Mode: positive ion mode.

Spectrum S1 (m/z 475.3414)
416.3244 ... 4.9
415.3204 ... 17.0 (C27H43O3+ (loss of C2H4O2))
399.3165 ... 4.5
398.3123 ... 25.1
397.3095 ... 100.0 (C27H41O2+ (loss of C2H6O3))
355.2990 ... 3.6
205.1950 ... 4.4
177.1636 ... 4.2 (C13H21+)
135.0797 ... 3.1
123.1160 ... 3.5
109.1007 ... 4.4 (C8H13+)
95.0856 ... 3.9
95.0482 ... 3.8
ID: Composition C29H47O5+; not identified further. Confidence 0.99. RT 15.7 min.

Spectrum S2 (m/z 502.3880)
502.3886 ... 37.1 (C31H52NO4+ precursor)
399.3201 ... 6.5
398.3133 ... 30.2
397.3098 ... 100.0 (C27H41O2+)
369.3153 ... 8.4 (C26H41O+)
287.2003 ... 9.1 (C19H27O2+)
273.1853 ... 5.4 (C18H25O2+)
259.1688 ... 5.2 (C17H23O2+)
245.1535 ... 5.8 (C16H21O2+)
219.1372 ... 6.3 (C14H19O2+)
191.1062 ... 9.4 (C12H15O2+)
177.0902 ... 32.7 (C11H13O2+)
151.1476 ... 7.4
137.1321 ... 6.5
123.1159 ... 6.2
109.1009 ... 10.0 (C8H13+)
107.0849 ... 4.6 (C8H11+)
95.0849 ... 12.5 (C7H11+)
ID: Likely formula C31H48O4 ([M+NH4]+, ion C31H52NO4+). Confidence 0.99. RT 15.9 min.
Candidates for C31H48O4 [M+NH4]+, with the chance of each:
  12% CCCC(=O)OC1CC2C3(C)CCCC(C)(CC)C3CCC2(C)C2CCC3=C(C(=O)OC3C)C12C (in silico)
  88% not listed

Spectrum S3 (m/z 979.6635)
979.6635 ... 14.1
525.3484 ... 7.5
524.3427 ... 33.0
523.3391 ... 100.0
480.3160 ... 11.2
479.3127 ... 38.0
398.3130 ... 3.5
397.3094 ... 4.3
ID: Unknown. RT 15.9 min.

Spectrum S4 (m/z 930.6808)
480.3160 ... 31.6
479.3126 ... 100.0 (C31H43O4+)
476.3641 ... 3.7
475.3609 ... 21.5
474.3569 ... 72.2 (C29H48NO4+)
472.3781 ... 5.0 (C30H50NO3+)
457.3309 ... 8.5 (C29H45O4+)
398.3133 ... 22.4
397.3097 ... 81.4 (C27H41O2+)
273.1848 ... 5.1 (C18H25O2+)
259.1686 ... 4.3 (C17H23O2+)
247.1687 ... 5.5 (C16H23O2+)
233.1528 ... 6.9 (C15H21O2+)
219.2101 ... 9.0 (C16H27+)
219.1378 ... 4.4 (C14H19O2+)
205.1944 ... 6.2
191.1060 ... 5.9 (C12H15O2+)
179.1059 ... 4.1 (C11H15O2+)
ID: Likely formula C29H44O4 ([2M+NH4]+, ion C58H92NO8+). This ion alone may not settle the call. Confidence 0.93. RT 15.9 min.

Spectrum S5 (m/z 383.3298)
383.3307 ... 100.0 (C27H43O+ precursor)
366.3242 ... 15.1
365.3209 ... 55.4 (C27H41+ (loss of H2O))
239.1792 ... 8.5 (C18H23+)
225.1630 ... 11.9 (C17H21+)
213.1646 ... 9.3 (C16H21+)
211.1480 ... 19.4 (C16H19+)
199.1485 ... 13.9 (C15H19+)
197.1320 ... 15.4 (C15H17+)
185.1325 ... 9.2 (C14H17+)
183.1165 ... 10.1 (C14H15+)
171.1165 ... 8.6 (C13H15+)
169.1007 ... 8.4 (C13H13+)
159.1165 ... 12.1 (C12H15+)
157.1012 ... 16.2 (C12H13+)
155.0853 ... 7.5 (C12H11+)
145.1008 ... 7.1 (C11H13+)
133.1012 ... 7.1 (C10H13+)
ID: Composition C27H43O+; not identified further. Confidence 1.00. RT 16.1 min.
Candidates, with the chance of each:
  8% CC(C)CCCC(C)C1CC=C2C3=C(CCC21C)C1(C)CCC(O)CC1=CC3 as [M+H]+
  6% CC(C)CCCC(C)C1CCC2C3C(O)C=C4CC(O)CCC4(C)C3CC(O)C12C as [M+H-2H2O]+
  86% not listed

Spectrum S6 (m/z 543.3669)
398.3127 ... 27.9
397.3092 ... 100.0 (C27H41O2+)
259.1688 ... 6.4 (C17H23O2+)
247.1681 ... 7.6 (C16H23O2+)
233.1530 ... 6.3 (C15H21O2+)
219.2103 ... 12.3 (C16H27+)
219.1374 ... 7.2 (C14H19O2+)
217.1216 ... 9.3 (C14H17O2+)
205.1941 ... 10.6
205.1217 ... 6.2 (C13H17O2+)
203.1058 ... 9.3 (C13H15O2+)
191.1062 ... 10.5 (C12H15O2+)
179.1057 ... 10.0 (C11H15O2+)
177.0905 ... 14.9 (C11H13O2+)
151.1479 ... 8.1
123.1165 ... 7.5
109.1008 ... 9.0 (C8H13+)
95.0851 ... 9.0 (C7H11+)
ID: Likely formula C33H50O6 ([M+H]+, ion C33H51O6+). Confidence 0.94. RT 16.2 min.

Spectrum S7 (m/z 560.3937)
560.3957 ... 5.7 (C33H54NO6+ precursor)
543.3693 ... 6.1 (C33H51O6+ (loss of NH3))
419.2917 ... 4.2
398.3135 ... 28.2
397.3101 ... 100.0 (C27H41O2+)
259.1693 ... 5.5 (C17H23O2+)
247.1694 ... 4.2 (C16H23O2+)
219.2101 ... 8.0 (C16H27+)
219.1375 ... 4.8 (C14H19O2+)
217.1218 ... 5.6 (C14H17O2+)
205.1948 ... 6.6
203.1062 ... 6.4 (C13H15O2+)
191.1064 ... 7.6 (C12H15O2+)
179.1067 ... 6.4 (C11H15O2+)
177.0904 ... 8.5 (C11H13O2+)
151.1478 ... 6.0
123.1164 ... 4.5
109.1013 ... 6.8 (C8H13+)
ID: Likely formula C33H50O6 ([M+NH4]+, ion C33H54NO6+). Confidence 0.99. RT 16.2 min.

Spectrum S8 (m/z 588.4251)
588.4260 ... 100.0 (C35H58NO6+ precursor)
398.3147 ... 6.4
397.3105 ... 21.1 (C27H41O2+)
259.1692 ... 4.3 (C17H23O2+)
247.1685 ... 3.1 (C16H23O2+)
219.1376 ... 3.1 (C14H19O2+)
205.1949 ... 2.4
203.1070 ... 2.9 (C13H15O2+)
191.1055 ... 3.4 (C12H15O2+)
179.1066 ... 2.5 (C11H15O2+)
177.0912 ... 4.4 (C11H13O2+)
151.1478 ... 3.5
109.1008 ... 3.7 (C8H13+)
ID: Composition C35H58NO6+; not identified further. Confidence 0.98. RT 16.2 min.

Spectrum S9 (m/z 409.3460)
409.3458 ... 100.0 (C29H45O+ precursor)
392.3387 ... 10.5
391.3364 ... 30.7 (C29H43+ (loss of H2O))
311.2373 ... 11.4 (C22H31O+ (loss of C7H14))
293.2279 ... 10.0 (C22H29+)
225.1638 ... 11.1 (C17H21+)
213.1642 ... 9.2 (C16H21+)
211.1481 ... 19.6 (C16H19+)
199.1471 ... 12.0 (C15H19+)
197.1319 ... 14.0 (C15H17+)
185.1315 ... 16.0 (C14H17+)
183.1167 ... 12.0 (C14H15+)
157.1010 ... 18.1 (C12H13+)
145.1009 ... 9.8 (C11H13+)
143.0851 ... 9.3 (C11H11+)
123.1164 ... 9.2
109.1010 ... 15.4 (C8H13+)
95.0850 ... 9.7 (C7H11+)
ID: Best ion formula, uncertain: C29H45O+. Confidence 0.81. RT 16.2 min.

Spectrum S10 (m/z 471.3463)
398.3128 ... 27.4
397.3094 ... 100.0 (C27H41O2+ (loss of C3H6O2))
273.1843 ... 7.4 (C18H25O2+)
259.1692 ... 8.3 (C17H23O2+)
233.1528 ... 8.0 (C15H21O2+)
219.2100 ... 15.3 (C16H27+)
219.1364 ... 6.7 (C14H19O2+)
217.1219 ... 8.6 (C14H17O2+)
205.1940 ... 9.9
203.1064 ... 7.4 (C13H15O2+)
191.1060 ... 10.7 (C12H15O2+)
179.1056 ... 10.5 (C11H15O2+)
177.0901 ... 17.4 (C11H13O2+)
151.1476 ... 7.9
123.1165 ... 8.6
109.1001 ... 11.7 (C8H13+)
107.0853 ... 6.9 (C8H11+)
95.0847 ... 12.3 (C7H11+)
ID: Likely formula C30H46O4 ([M+H]+, ion C30H47O4+). Confidence 0.95. RT 16.4 min.
Candidates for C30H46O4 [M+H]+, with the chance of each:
  12% CCC(=O)OC1CC2C3(C)CCCC(C)(CC)C3CCC2(C)C2CCC3=C(C(=O)OC3C)C12C (in silico)
  88% not listed

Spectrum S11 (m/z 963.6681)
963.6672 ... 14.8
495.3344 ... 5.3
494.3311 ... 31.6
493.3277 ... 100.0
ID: Composition C60H92NaO8+; not identified further. Confidence 0.98. RT 16.4 min.

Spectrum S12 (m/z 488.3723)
398.3126 ... 31.1
397.3088 ... 100.0 (C27H41O2+ (loss of C3H9NO2))
273.1845 ... 7.6 (C18H25O2+)
259.1682 ... 7.0 (C17H23O2+)
233.1518 ... 5.7 (C15H21O2+)
219.2101 ... 12.6 (C16H27+)
219.1369 ... 6.7 (C14H19O2+)
217.1214 ... 6.5 (C14H17O2+)
205.1938 ... 8.9
203.1062 ... 8.5 (C13H15O2+)
191.1061 ... 10.5 (C12H15O2+)
179.1058 ... 9.2 (C11H15O2+)
177.0903 ... 13.8 (C11H13O2+)
151.1474 ... 8.6
137.1320 ... 6.8
123.1164 ... 6.7
109.1006 ... 13.4 (C8H13+)
95.0851 ... 10.1 (C7H11+)
ID: Likely formula C30H46O4 ([M+NH4]+, ion C30H50NO4+). Confidence 0.96. RT 16.4 min.
Candidates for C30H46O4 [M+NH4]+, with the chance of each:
  14% CCC(=O)OC1CC2C3(C)CCCC(C)(CC)C3CCC2(C)C2CCC3=C(C(=O)OC3C)C12C (in silico)
  86% not listed

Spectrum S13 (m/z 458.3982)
458.3987 ... 100.0 (C30H52NO2+ precursor)
397.3093 ... 8.8
149.1316 ... 6.2 (C11H17+)
135.1165 ... 8.3
123.1165 ... 6.6
109.1005 ... 12.6 (C8H13+)
107.0852 ... 6.4 (C8H11+)
95.0851 ... 8.4 (C7H11+)
81.0701 ... 5.4 (C6H9+)
ID: Composition C30H52NO2+; not identified further. Confidence 0.98. RT 16.8 min.

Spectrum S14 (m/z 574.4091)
574.4102 ... 6.3 (C34H56NO6+ precursor)
557.3858 ... 5.0 (C34H53O6+ (loss of NH3))
398.3132 ... 28.8
397.3095 ... 100.0 (C27H41O2+)
259.1699 ... 7.1 (C17H23O2+)
247.1687 ... 6.1 (C16H23O2+)
219.2104 ... 8.1 (C16H27+)
219.1377 ... 5.4 (C14H19O2+)
217.1218 ... 5.7 (C14H17O2+)
205.1946 ... 7.9
203.1053 ... 7.0 (C13H15O2+)
191.1058 ... 7.5 (C12H15O2+)
179.1062 ... 5.5 (C11H15O2+)
177.0905 ... 8.5 (C11H13O2+)
151.1470 ... 6.8
123.1164 ... 5.5
109.1010 ... 5.5 (C8H13+)
95.0858 ... 5.2 (C7H11+)
ID: Likely formula C34H52O6 ([M+NH4]+, ion C34H56NO6+). Confidence 0.99. RT 16.8 min.

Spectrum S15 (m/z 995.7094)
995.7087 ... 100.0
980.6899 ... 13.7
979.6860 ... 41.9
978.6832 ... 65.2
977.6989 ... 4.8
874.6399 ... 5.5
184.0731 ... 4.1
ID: Not annotated. RT 17.2 min.

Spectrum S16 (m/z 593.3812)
593.3808 ... 100.0 (C35H54NaO6+ precursor)
506.3309 ... 3.8
505.3289 ... 9.3
420.2961 ... 3.5
419.2915 ... 16.5
204.0857 ... 3.6
197.0778 ... 9.4 (C8H14NaO4+)
ID: Likely formula C35H54O6 ([M+Na]+, ion C35H54NaO6+). Confidence 0.98. RT 17.3 min.
Candidates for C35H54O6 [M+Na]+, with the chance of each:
  12% CCCC(=O)OC(C)CC(=O)OC1CC2C3(C)CCCC(C)(CC)C3CCC2(C)C2CC=C(C(C)=O)C(C=O)C12C (in silico)
  5% CCCC(=O)OC(C)CC(=O)OC1CC2C3(C)CCCC(C)(CC)C3CCC2(C)C2CCC3=C(C(=O)OC3C)C12C (in silico)
  3% CCCC(=O)OC(C)CC(=O)OC1CC2C3(C)CCCC(C)(CC)C3CCC2(C)C2CC=C(C(C)=O)C3C(O)CC132 (in silico)
  80% not listed

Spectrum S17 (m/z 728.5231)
728.5212 ... 14.5 (C40H75NO8P+ precursor)
708.5408 ... 4.9
546.4867 ... 5.9 (C35H64NO3+)
185.0759 ... 3.9
184.0728 ... 100.0 (C5H15NO4P+)
168.0780 ... 14.6 (C5H15NO3P+)
124.9992 ... 4.6 (C2H6O4P+)
86.0956 ... 4.3 (C5H12N+)
81.0700 ... 3.8
ID: PC 32:3, C40H74NO8P, [M+H]+; phosphatidylcholine by its class-specific fragments. RT 17.3 min.

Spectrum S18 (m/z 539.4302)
537.2748 ... 5.8
536.2720 ... 16.8
523.4255 ... 5.3
522.4224 ... 21.5
521.4188 ... 67.3 (C32H57O5+ (loss of H2O))
505.2553 ... 9.9
201.1115 ... 24.0 (C10H17O4+)
184.1046 ... 9.8
183.1010 ... 100.0 (C10H15O3+)
165.0903 ... 8.7 (C10H13O2+)
159.0653 ... 5.3 (C7H11O4+)
141.0544 ... 12.6 (C7H9O3+)
137.0957 ... 5.2 (C9H13O+)
119.0846 ... 4.5 (C9H11+)
113.0586 ... 4.8 (C6H9O2+)
101.0594 ... 9.1 (C5H9O2+)
85.0281 ... 12.9 (C4H5O2+)
83.0487 ... 21.5 (C5H7O+)
ID: Formula C32H58O6 ([M+H]+), rings plus double bonds: 4. No structure assigned. RT 17.5 min.

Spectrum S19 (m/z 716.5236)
716.5228 ... 24.1 (C39H75NO8P+ precursor)
575.5034 ... 5.3 (C37H67O4+)
185.0768 ... 6.3
184.0728 ... 100.0 (C5H15NO4P+)
124.9990 ... 4.5 (C2H6O4P+)
ID: Composition C39H75NO8P+; not identified further. Class: Glycerophospholipids. Confidence 0.99. RT 17.6 min.

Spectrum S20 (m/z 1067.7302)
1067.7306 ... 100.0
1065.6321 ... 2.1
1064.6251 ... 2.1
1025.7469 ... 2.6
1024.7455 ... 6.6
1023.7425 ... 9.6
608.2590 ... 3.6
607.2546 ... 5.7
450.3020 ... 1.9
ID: Unknown. RT 17.7 min.

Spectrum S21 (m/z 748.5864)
748.5850 ... 18.2 (C41H83NO8P+ precursor)
495.2929 ... 9.9
311.2571 ... 3.1
185.0756 ... 5.8
184.0726 ... 100.0 (C5H15NO4P+)
124.9991 ... 3.5
ID: Fragments are those of a phosphatidylcholine. Mass fits PC 33:0, C41H82NO8P, as [M+H]+. RT 18.6 min.

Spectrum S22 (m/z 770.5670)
770.5663 ... 9.5 (C43H81NO8P+ precursor)
195.0028 ... 3.1
185.0761 ... 4.9
184.0730 ... 100.0 (C5H15NO4P+)
146.9812 ... 14.6
86.0962 ... 5.3 (C5H12N+)
ID: Likely formula C43H80NO8P ([M+H]+, ion C43H81NO8P+). Class: Glycerophospholipids. Confidence 0.96. RT 21.7 min.

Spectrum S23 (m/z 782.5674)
782.5682 ... 17.2 (C42H82NNaO8P+ precursor)
198.9743 ... 9.2
185.0764 ... 6.1
184.0730 ... 100.0
146.9814 ... 22.2 (C2H5NaO4P+)
139.0145 ... 3.9
86.0959 ... 8.0 (C5H12N+)
ID: Composition C42H82NNaO8P+; not identified further. Class: Glycerophospholipids. Confidence 0.95. RT 21.7 min.

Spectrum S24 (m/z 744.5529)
744.5563 ... 11.5 (C41H79NO8P+ precursor)
603.5355 ... 6.6 (C39H71O4+)
195.0040 ... 3.4
185.0760 ... 4.8
184.0729 ... 100.0 (C5H15NO4P+)
168.0778 ... 10.7 (C5H15NO3P+)
124.9997 ... 4.3 (C2H6O4P+)
ID: Composition C41H79NO8P+; not identified further. Class: Glycerophospholipids. Confidence 1.00. RT 21.7 min.

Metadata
Organism or sample type: Mycale (sponge)
This injection: method: C18 reversed phase, positive ESI, Bruker ImpactII Qq-TOF; material: frozen sponge tissue; extract: dichloromethane-methanol (1:1); setting: Solomon Islands
Study: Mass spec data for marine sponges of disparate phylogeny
